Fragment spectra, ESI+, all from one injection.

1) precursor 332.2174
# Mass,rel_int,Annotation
68.0111,0.05,
72.0816,0.34,C4H10N+
84.0452,0.10,C4H6NO+
86.0971,1.00,C5H12N+
90.0555,0.10,C3H8NO2+
102.0553,0.10,C4H8NO2+
185.1643,0.32,
197.1282,0.15,C10H17N2O2+
213.1596,0.18,C11H21N2O2+
215.1388,0.20,C10H19N2O3+
243.1346,0.10,C11H19N2O4+ (loss of C4H11NO)
267.2698,0.05,
ID: C15H30N3O5+; most likely C15H29N3O5 as [M+H]+. No structure assigned. It comes off at 4.6 min.
Structure candidates for C15H29N3O5 [M+H]+, most likely first: Leu-Val-Thr, CC(C)CC(N)C(=O)NC(C(=O)NC(C(=O)O)C(C)O)C(C)C, p=0.09; Val-Leu-Thr, CC(C)CC(NC(=O)C(N)C(C)C)C(=O)NC(C(=O)O)C(C)O, p=0.05; Ile-Val-Thr, CCC(C)C(N)C(=O)NC(C(=O)NC(C(=O)O)C(C)O)C(C)C, p=0.04; something else, p=0.82

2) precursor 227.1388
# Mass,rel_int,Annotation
54.0348,0.04,C3H4N+
62.8976,0.04,
72.0816,0.06,C4H10N+
82.0659,0.29,C5H8N+
90.0671,0.04,
91.0869,0.04,
128.0701,0.07,C6H10NO2+ (loss of C5H9NO)
153.1376,0.21,
163.1222,0.05,
181.1334,1.00,C10H17N2O+ (loss of CH2O2)
192.1541,0.04,
227.1390,0.60,C11H19N2O3+ precursor
ID: C11H19N2O3+; most likely C11H18N2O3 as [M+H]+. No structure assigned. Likely class: Carboxylic acids and derivatives. It comes off at 5.5 min.
Structure candidates for C11H18N2O3 [M+H]+, most likely first: CC(C)C(NC(=O)C1=NCCCC1)C(=O)O (in silico), p=0.17; something else, p=0.83

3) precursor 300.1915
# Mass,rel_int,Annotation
70.0660,0.25,C4H8N+
77.9918,0.07,
86.0970,0.73,C5H12N+
116.0708,1.00,C5H10NO2+
157.1335,0.45,C8H17N2O+
185.1279,0.10,
ID: C14H26N3O4+; most likely C14H25N3O4 as [M+H]+. No structure assigned. Likely class: Carboxylic acids and derivatives. It comes off at 6.9 min.
Structure candidates for C14H25N3O4 [M+H]+, most likely first: Ala-Ile-Pro, CCC(C)C(NC(=O)C(C)N)C(=O)N1CCCC1C(=O)O, p=0.11; Ala-Leu-Pro, CC(C)CC(NC(=O)C(C)N)C(=O)N1CCCC1C(=O)O, p=0.09; something else, p=0.80

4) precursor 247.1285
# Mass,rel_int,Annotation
56.0504,0.32,C3H6N+
61.0115,0.13,
70.0295,0.04,C3H4NO+
70.0659,0.18,C4H8N+
74.0243,0.05,C2H4NO2+
86.0971,0.22,C5H12N+
104.0532,0.70,
116.0708,1.00,C5H10NO2+
132.1022,0.07,C6H14NO2+
199.1078,0.10,C9H15N2O3+ (loss of CH4O2)
201.1233,0.15,C9H17N2O3+ (loss of CH2O2)
ID: C10H19N2O5+; most likely C10H18N2O5 as [M+H]+. No structure assigned. Likely class: Carboxylic acids and derivatives. It comes off at 4.8 min.
Structure candidates for C10H18N2O5 [M+H]+, most likely first: aspartylleucine, CC(C)CC(NC(=O)C(N)CC(=O)O)C(=O)O, p=0.16; Asp-Ile, CCC(C)C(NC(=O)C(N)CC(=O)O)C(=O)O, p=0.16; something else, p=0.68

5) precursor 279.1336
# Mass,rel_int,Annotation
70.0659,0.20,C4H8N+ pyrrolinium (proline/pyrrolidine immonium)
91.0548,0.08,C7H7+ benzyl/tropylium
114.0552,0.04,C5H8NO2+
116.0708,0.84,C5H10NO2+
119.0493,0.09,C8H7O+
136.0756,1.00,C8H10NO+ tyrosine immonium
147.0439,0.03,C9H7O2+
279.1338,0.26,C14H19N2O4+ precursor
ID: Putatively tyrosyl-proline (C14H18N2O4, [M+H]+): NC(Cc1ccc(O)cc1)C(=O)N1CCCC1C(=O)O. Compound class: Carboxylic acids and derivatives. It comes off at 4.5 min.

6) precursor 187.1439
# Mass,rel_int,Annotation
55.9353,0.18,
69.0707,0.15,C5H9+
84.0814,1.00,C5H10N+
86.0971,0.90,C5H12N+
88.0223,0.07,
90.9483,0.16,
108.9585,0.10,
123.9453,0.10,
129.1022,0.25,C6H13N2O+ (loss of C3H6O)
136.9530,0.10,
146.9615,0.09,
153.9562,0.13,
163.9404,0.14,
181.9509,0.21,
ID: Composition C9H19N2O2+; not identified further. It comes off at 7.1 min.
Structure candidates for C9H18N2O2 [M+H]+, most likely first: CC(=O)CC(=O)NCCCCCN (in silico), p=0.13; prop-2-enyl N-(5-aminopentyl)carbamate, C=CCOC(=O)NCCCCCN, p=0.03; something else, p=0.84

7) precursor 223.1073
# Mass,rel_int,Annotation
120.0810,1.00,C8H10N+
166.0862,0.59,C9H12NO2+ (loss of C2H3NO)
177.1021,0.18,C10H13N2O+ (loss of CH2O2)
223.1078,0.05,C11H15N2O3+ precursor
ID: [M+H]+ of C11H14N2O3: Glycyl-phenylalanine, NCC(=O)NC(Cc1ccccc1)C(=O)O, or an isomer much like it. Likely class: Carboxylic acids and derivatives. It comes off at 5.8 min.
Structure candidates for C11H14N2O3 [M+H]+, most likely first: Glycyl-phenylalanine, NCC(=O)NC(Cc1ccccc1)C(=O)O, p=0.93; something else, p=0.07

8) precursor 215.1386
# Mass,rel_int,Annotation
55.0551,0.04,C4H7+
70.0659,0.13,C4H8N+ pyrrolinium (proline/pyrrolidine immonium)
72.0816,0.55,C4H10N+ valine immonium
116.0708,1.00,C5H10NO2+ (loss of C5H9NO)
215.1392,0.15,C10H19N2O3+ precursor
ID: C10H18N2O3, seen as [M+H]+. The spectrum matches Valylproline, CC(C)C(N)C(=O)N1CCCC1C(=O)O (MSI level 2). (Organic acids and derivatives / Carboxylic acids and derivatives). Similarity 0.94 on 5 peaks. It comes off at 4.2 min.

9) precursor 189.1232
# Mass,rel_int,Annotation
86.0970,1.00,C5H12N+
132.1018,0.75,C6H14NO2+ (loss of C2H3NO)
143.1178,0.45,C7H15N2O+ (loss of CH2O2)
189.1232,0.06,C8H17N2O3+ precursor
ID: C8H17N2O3+; most likely C8H16N2O3 as [M+H]+. No structure assigned. Likely class: Carboxylic acids and derivatives. It comes off at 4.8 min.
Structure candidates for C8H16N2O3 [M+H]+, most likely first: Gly-Ile, CCC(C)C(NC(=O)CN)C(=O)O, p=0.16; Gly-Leu, CC(C)CC(NC(=O)CN)C(=O)O, p=0.12; something else, p=0.72

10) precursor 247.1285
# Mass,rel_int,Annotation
56.0504,0.30,C3H6N+
61.0116,0.12,
70.0659,0.17,C4H8N+
86.0970,0.25,C5H12N+
88.0399,0.12,C3H6NO2+
104.0532,0.68,
116.0708,1.00,C5H10NO2+
132.1019,0.16,C6H14NO2+
141.1022,0.10,C7H13N2O+
166.0861,0.06,C9H12NO2+ (loss of CH7NO3)
167.0896,0.04,
199.1075,0.10,C9H15N2O3+ (loss of CH4O2)
201.1234,0.20,C9H17N2O3+ (loss of CH2O2)
212.0920,0.05,C10H14NO4+ (loss of H2O + NH3)
ID: C10H19N2O5+; most likely C10H18N2O5 as [M+H]+. No structure assigned. Likely class: Carboxylic acids and derivatives. It comes off at 4.4 min.
Structure candidates for C10H18N2O5 [M+H]+, most likely first: aspartylleucine, CC(C)CC(NC(=O)C(N)CC(=O)O)C(=O)O, p=0.17; Asp-Ile, CCC(C)C(NC(=O)C(N)CC(=O)O)C(=O)O, p=0.16; something else, p=0.67

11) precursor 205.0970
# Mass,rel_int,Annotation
118.0654,0.08,C8H8N+ (loss of C3H5NO2)
132.0809,0.07,C9H10N+ (loss of C2H3NO2)
144.0806,0.15,C10H10N+ (loss of CH3NO2)
146.0599,0.76,C9H8NO+ (loss of C2H5NO)
159.0919,0.08,C10H11N2+ (loss of CH2O2)
188.0704,1.00,C11H10NO2+ (loss of NH3)
ID: Putatively Tryptophan (C11H12N2O2, [M+H]+): NC(Cc1c[nH]c2ccccc12)C(=O)O The isomer O=C(O)CNCc1c[nH]c2ccccc12 fits about as well. (Indoles and derivatives). It comes off at 6.1 min.

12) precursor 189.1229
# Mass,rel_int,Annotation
69.0707,0.04,C5H9+
75.0561,0.14,C2H7N2O+
86.0970,1.00,C5H12N+
132.1019,0.51,C6H14NO2+ (loss of C2H3NO)
143.1179,0.64,C7H15N2O+ (loss of CH2O2)
189.1232,0.05,C8H17N2O3+ precursor
ID: C8H17N2O3+; most likely C8H16N2O3 as [M+H]+. No structure assigned. Likely class: Carboxylic acids and derivatives. It comes off at 4.2 min.
Structure candidates for C8H16N2O3 [M+H]+, most likely first: Gly-Ile, CCC(C)C(NC(=O)CN)C(=O)O, p=0.16; Gly-Leu, CC(C)CC(NC(=O)CN)C(=O)O, p=0.12; something else, p=0.72

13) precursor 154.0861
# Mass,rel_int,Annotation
68.9435,0.06,
112.0759,0.11,C6H10NO+ (loss of C2H2O)
125.0599,0.15,C7H9O2+ (loss of CH3N)
130.9815,0.11,
136.0757,0.05,C8H10NO+ (loss of H2O)
137.0595,0.39,C8H9O2+ (loss of NH3)
154.0861,1.00,C8H12NO2+ precursor
ID: Composition C8H12NO2+; not identified further. It comes off at 6.4 min.

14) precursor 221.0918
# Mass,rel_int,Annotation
130.0651,0.18,C9H8N+ (loss of C2H5NO3)
132.0443,0.13,C8H6NO+ (loss of C3H7NO2)
157.0759,0.11,C10H9N2+ (loss of CH2O2 + H2O)
158.0599,0.38,C10H8NO+ (loss of CH5NO2)
175.0864,1.00,C10H11N2O+ (loss of CH2O2)
204.0654,0.03,
221.0919,0.34,C11H13N2O3+ precursor
ID: C11H13N2O3+; most likely C11H12N2O3 as [M+H]+. No structure assigned. Likely class: Indoles and derivatives. It comes off at 4.3 min.
Structure candidates for C11H12N2O3 [M+H]+, most likely first: Oxindolylalanine, NC(CC1C(=O)Nc2ccccc21)C(=O)O, p=0.57; O=C(O)C1CC2c3ccccc3NOC2N1, p=0.04; 2-(3-amino-2-oxo-3,4-dihydro-1H-quinolin-4-yl)acetic acid, NC1C(=O)Nc2ccccc2C1CC(=O)O, p=0.04; O=C(O)C1CC2(O)c3ccccc3NC2N1, p=0.03; something else, p=0.32

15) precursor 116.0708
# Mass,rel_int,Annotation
70.0659,1.00,C4H8N+ (loss of CH2O2)
74.0244,0.05,C2H4NO2+ (loss of C3H6)
74.9314,0.06,
74.9382,0.13,
88.0764,0.05,C4H10NO+ (loss of CO)
92.9485,0.17,
93.0373,0.04,
98.0973,0.04,
110.9587,0.07,
116.0708,0.45,C5H10NO2+ precursor
ID: Composition C5H10NO2+; not identified further. Likely class: Carboxylic acids and derivatives. Possibly formed in the source. It comes off at 6.6 min.

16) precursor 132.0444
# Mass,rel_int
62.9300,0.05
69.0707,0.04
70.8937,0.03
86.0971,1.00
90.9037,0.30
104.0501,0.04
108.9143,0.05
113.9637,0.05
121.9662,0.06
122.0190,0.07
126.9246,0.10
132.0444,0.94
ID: Unknown. It comes off at 7.0 min.

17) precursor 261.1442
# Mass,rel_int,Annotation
84.0450,0.87,C4H6NO+
86.0970,1.00,C5H12N+
102.0495,0.04,
102.0553,0.24,C4H8NO2+
129.0659,0.04,C5H9N2O2+
132.1020,0.62,C6H14NO2+
137.0387,0.11,
141.0655,0.04,C6H9N2O2+
161.0391,0.04,
179.0494,0.11,
197.1283,0.71,C10H17N2O2+ (loss of CH2O2 + H2O)
219.0814,0.04,
236.1547,0.03,
243.1335,0.67,
ID: C11H21N2O5+; most likely C11H20N2O5 as [M+H]+. No structure assigned. Likely class: Carboxylic acids and derivatives. It comes off at 4.8 min.
Structure candidates for C11H20N2O5 [M+H]+, most likely first: glutamylisoleucine, CCC(C)C(NC(=O)C(N)CCC(=O)O)C(=O)O, p=0.43; Glu-Leu, CC(C)CC(NC(=O)C(N)CCC(=O)O)C(=O)O, p=0.03; gamma-Glu-Ile, CCC(C)C(NC(=O)CCC(N)C(=O)O)C(=O)O, p=0.03; something else, p=0.51

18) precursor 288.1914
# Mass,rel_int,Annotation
71.0082,0.03,
72.0815,0.15,C4H10N+
75.0561,0.21,C2H7N2O+
84.0812,0.04,
86.0970,0.51,C5H12N+
118.0864,0.08,C5H12NO2+
143.1178,1.00,C7H15N2O+
171.1120,0.25,
ID: C13H26N3O4+; most likely C13H25N3O4 as [M+H]+. No structure assigned. It comes off at 7.1 min.
Structure candidates for C13H25N3O4 [M+H]+, most likely first: Gly-Ile-Val, CCC(C)C(NC(=O)CN)C(=O)NC(C(=O)O)C(C)C, p=0.23; Gly-Leu-Val, CC(C)CC(NC(=O)CN)C(=O)NC(C(=O)O)C(C)C, p=0.07; something else, p=0.70

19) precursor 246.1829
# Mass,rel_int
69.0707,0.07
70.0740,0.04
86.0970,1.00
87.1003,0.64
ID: Unassigned. It comes off at 7.0 min.

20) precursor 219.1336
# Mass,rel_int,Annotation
60.0453,1.00,C2H6NO+
69.0705,0.03,C5H9+
86.0970,0.94,C5H12N+
87.0559,0.07,C3H7N2O+
128.1073,0.06,C7H14NO+ (loss of C2H5NO3)
132.1019,1.00,C6H14NO2+ (loss of C3H5NO2)
173.1284,0.83,C8H17N2O2+ (loss of CH2O2)
201.1232,0.09,C9H17N2O3+ (loss of H2O)
219.1339,0.32,C9H19N2O4+ precursor
ID: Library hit: Serylleucine; C9H18N2O4; [M+H]+; CC(C)CC(NC(=O)C(N)CO)C(=O)O. A positional isomer or stereoisomer could give the same spectrum. Compound class: Organic acids and derivatives > Carboxylic acids and derivatives. It comes off at 4.2 min.

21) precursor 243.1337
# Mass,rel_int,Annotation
83.0611,0.10,C4H7N2+
84.0450,0.90,C4H6NO+
86.0970,1.00,C5H12N+
129.0654,0.15,C5H9N2O2+
132.1020,0.58,C6H14NO2+
180.2204,0.07,
197.1284,0.64,C10H17N2O2+ (loss of CH2O2)
236.9335,0.06,
243.1324,0.11,C11H19N2O4+ precursor
ID: Composition C11H19N2O4+; not identified further. Likely class: Carboxylic acids and derivatives. It comes off at 4.6 min.

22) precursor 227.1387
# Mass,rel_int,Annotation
72.0816,0.06,C4H10N+
82.0658,0.34,C5H8N+
86.0971,0.05,C5H12N+
100.0759,0.05,C5H10NO+
128.0709,0.11,C6H10NO2+ (loss of C5H9NO)
153.1386,0.22,C9H17N2+ (loss of C2H2O3)
163.1228,0.07,C10H15N2+ (loss of CH2O2 + H2O)
181.1333,1.00,C10H17N2O+ (loss of CH2O2)
227.1387,0.69,C11H19N2O3+ precursor
ID: C11H19N2O3+; most likely C11H18N2O3 as [M+H]+. No structure assigned. Likely class: Carboxylic acids and derivatives. It comes off at 5.7 min.
Structure candidates for C11H18N2O3 [M+H]+, most likely first: CC(C)C(NC(=O)C1=NCCCC1)C(=O)O (in silico), p=0.17; something else, p=0.83

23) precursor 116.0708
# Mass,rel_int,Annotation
70.0659,1.00,C4H8N+ (loss of CH2O2)
74.9315,0.07,
74.9382,0.14,
88.0220,0.05,
92.9484,0.16,
93.0371,0.05,
98.0969,0.06,
110.9589,0.11,
116.0708,0.34,C5H10NO2+ precursor
ID: Composition C5H10NO2+; not identified further. Likely class: Carboxylic acids and derivatives. Possibly formed in the source. It comes off at 7.2 min.

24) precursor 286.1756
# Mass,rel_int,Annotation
59.0135,0.05,C2H3O2+
70.0659,0.26,C4H8N+
86.0971,0.33,C5H12N+
104.9832,0.06,
116.0709,1.00,C5H10NO2+
143.1183,0.40,C7H15N2O+
ID: C13H24N3O4+; most likely C13H23N3O4 as [M+H]+. No structure assigned. Likely class: Carboxylic acids and derivatives. It comes off at 7.2 min.
Structure candidates for C13H23N3O4 [M+H]+, most likely first: Ala-Val-Pro, CC(N)C(=O)NC(C(=O)N1CCCC1C(=O)O)C(C)C, p=0.51; Val-Ala-Pro, CC(NC(=O)C(N)C(C)C)C(=O)N1CCCC1C(=O)O, p=0.04; CC(C)CC(N)C(=O)NCC(=O)N1CCCC1C(=O)O, p=0.04; something else, p=0.41

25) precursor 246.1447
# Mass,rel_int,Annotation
69.0707,0.29,C5H9+
86.0970,0.41,C5H12N+
87.0558,0.68,C3H7N2O+
98.0239,0.14,C4H4NO2+
110.0237,0.34,C5H4NO2+
113.1074,0.23,C6H13N2+
132.1023,0.16,C6H14NO2+
141.1022,0.73,C7H13N2O+
155.1179,0.12,C8H15N2O+ (loss of C2H5NO3)
166.0863,1.00,C9H12NO2+ (loss of CH8N2O2)
187.1076,0.57,C8H15N2O3+ (loss of C2H5NO)
200.1390,0.26,C9H18N3O2+ (loss of CH2O2)
212.0914,0.89,
229.1180,0.48,C10H17N2O4+ (loss of NH3)
ID: C10H20N3O4+; most likely C10H19N3O4 as [M+H]+. No structure assigned. Likely class: Carboxylic acids and derivatives. It comes off at 4.3 min.
Structure candidates for C10H19N3O4 [M+H]+, most likely first: Asparaginyl-Isoleucine, CCC(C)C(NC(=O)C(N)CC(N)=O)C(=O)O, p=0.18; Asn-Leu, CC(C)CC(NC(=O)C(N)CC(N)=O)C(=O)O, p=0.04; something else, p=0.78

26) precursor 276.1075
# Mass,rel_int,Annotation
69.0457,0.06,
84.0451,0.07,C4H6NO+
86.0970,0.07,C5H12N+
96.0450,0.08,C5H6NO+
98.0606,0.07,C5H8NO+
107.0201,0.06,
109.0281,0.08,C6H5O2+
126.0549,0.26,C6H8NO2+
138.0549,1.00,C7H8NO2+
144.0657,0.29,C6H10NO3+
168.0657,0.09,C8H10NO3+
186.0753,0.10,
240.8093,0.06,
ID: Composition C11H18NO7+; not identified further. Likely class: Organooxygen compounds. It comes off at 4.3 min.

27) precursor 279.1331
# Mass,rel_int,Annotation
70.0659,0.20,C4H8N+ pyrrolinium (proline/pyrrolidine immonium)
91.0547,0.09,C7H7+ benzyl/tropylium
107.0496,0.04,
116.0708,0.80,C5H10NO2+
119.0493,0.09,C8H7O+
136.0756,1.00,C8H10NO+ tyrosine immonium
141.1016,0.06,
147.0434,0.04,
149.0230,0.08,
169.1331,0.04,
215.1393,0.12,
220.9971,0.04,
261.0870,0.04,
279.1344,0.23,C14H19N2O4+ precursor
ID: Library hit: tyrosyl-proline; C14H18N2O4; [M+H]+; NC(Cc1ccc(O)cc1)C(=O)N1CCCC1C(=O)O. (Organic acids and derivatives > Carboxylic acids and derivatives). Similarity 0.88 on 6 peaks. It comes off at 4.4 min.

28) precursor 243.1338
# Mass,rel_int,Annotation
59.9143,0.04,
84.0450,0.71,C4H6NO+
86.0971,1.00,C5H12N+
117.9763,0.04,
129.0658,0.06,C5H9N2O2+
132.1018,0.57,C6H14NO2+
197.1282,0.59,C10H17N2O2+ (loss of CH2O2)
243.1346,0.15,C11H19N2O4+ precursor
ID: Composition C11H19N2O4+; not identified further. Likely class: Carboxylic acids and derivatives. It comes off at 4.8 min.

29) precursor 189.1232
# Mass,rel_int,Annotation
86.0970,1.00,C5H12N+
132.1019,0.66,C6H14NO2+ (loss of C2H3NO)
143.1178,0.47,C7H15N2O+ (loss of CH2O2)
189.1234,0.05,C8H17N2O3+ precursor
ID: C8H17N2O3+; most likely C8H16N2O3 as [M+H]+. No structure assigned. Likely class: Carboxylic acids and derivatives. It comes off at 4.6 min.
Structure candidates for C8H16N2O3 [M+H]+, most likely first: Gly-Ile, CCC(C)C(NC(=O)CN)C(=O)O, p=0.16; Gly-Leu, CC(C)CC(NC(=O)CN)C(=O)O, p=0.12; something else, p=0.72

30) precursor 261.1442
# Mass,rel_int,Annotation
69.0705,0.07,C5H9+
84.0451,0.93,C4H6NO+
86.0970,0.97,C5H12N+
102.0553,0.22,C4H8NO2+
129.0660,0.27,C5H9N2O2+
132.1019,0.50,C6H14NO2+
140.9659,0.05,
149.0233,0.08,
197.1283,1.00,C10H17N2O2+ (loss of CH2O2 + H2O)
243.1332,0.58,
ID: C11H21N2O5+; most likely C11H20N2O5 as [M+H]+. No structure assigned. Likely class: Carboxylic acids and derivatives. It comes off at 4.4 min.
Structure candidates for C11H20N2O5 [M+H]+, most likely first: glutamylisoleucine, CCC(C)C(NC(=O)C(N)CCC(=O)O)C(=O)O, p=0.43; Glu-Leu, CC(C)CC(NC(=O)C(N)CCC(=O)O)C(=O)O, p=0.03; gamma-Glu-Ile, CCC(C)C(NC(=O)CCC(N)C(=O)O)C(=O)O, p=0.03; something else, p=0.51

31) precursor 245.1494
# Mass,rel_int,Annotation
60.9654,0.05,
72.0815,0.05,C4H10N+
82.0659,0.16,C5H8N+
86.0971,0.08,C5H12N+
127.8257,0.05,
128.0701,0.08,C6H10NO2+
153.1380,0.16,
181.1331,1.00,C10H17N2O+ (loss of CH2O2 + H2O)
227.1386,0.84,
ID: Composition C11H21N2O4+; not identified further. Another ion of the same compound would help confirm this. It comes off at 5.8 min.

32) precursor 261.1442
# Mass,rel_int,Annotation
84.0449,0.48,C4H6NO+
86.0609,0.06,C4H8NO+
86.0970,1.00,C5H12N+
129.1007,0.06,
130.0493,0.13,C5H8NO3+
132.1017,0.51,C6H14NO2+
133.9328,0.07,
167.0804,0.10,
176.1093,0.06,
198.1127,0.21,C10H16NO3+ (loss of CH5NO2)
244.1182,0.11,C11H18NO5+ (loss of NH3)
261.1444,0.19,C11H21N2O5+ precursor
ID: [M+H]+, C11H20N2O5, CC(C)CC(NC(=O)CCC(N)C(=O)O)C(=O)O, gamma-Glutamylleucine [level 2] Regioisomers cannot be ruled out by MS2. (Carboxylic acids and derivatives). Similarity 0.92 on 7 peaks. It comes off at 6.2 min.

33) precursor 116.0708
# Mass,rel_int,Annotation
70.0659,1.00,C4H8N+ (loss of CH2O2)
74.9315,0.05,
74.9382,0.10,
92.9485,0.14,
93.0371,0.08,
98.0969,0.05,
110.9589,0.05,
116.0708,0.36,C5H10NO2+ precursor
ID: Composition C5H10NO2+; not identified further. Likely class: Carboxylic acids and derivatives. Possibly formed in the source. It comes off at 6.8 min.

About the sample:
Acquired on: Q Exactive
Study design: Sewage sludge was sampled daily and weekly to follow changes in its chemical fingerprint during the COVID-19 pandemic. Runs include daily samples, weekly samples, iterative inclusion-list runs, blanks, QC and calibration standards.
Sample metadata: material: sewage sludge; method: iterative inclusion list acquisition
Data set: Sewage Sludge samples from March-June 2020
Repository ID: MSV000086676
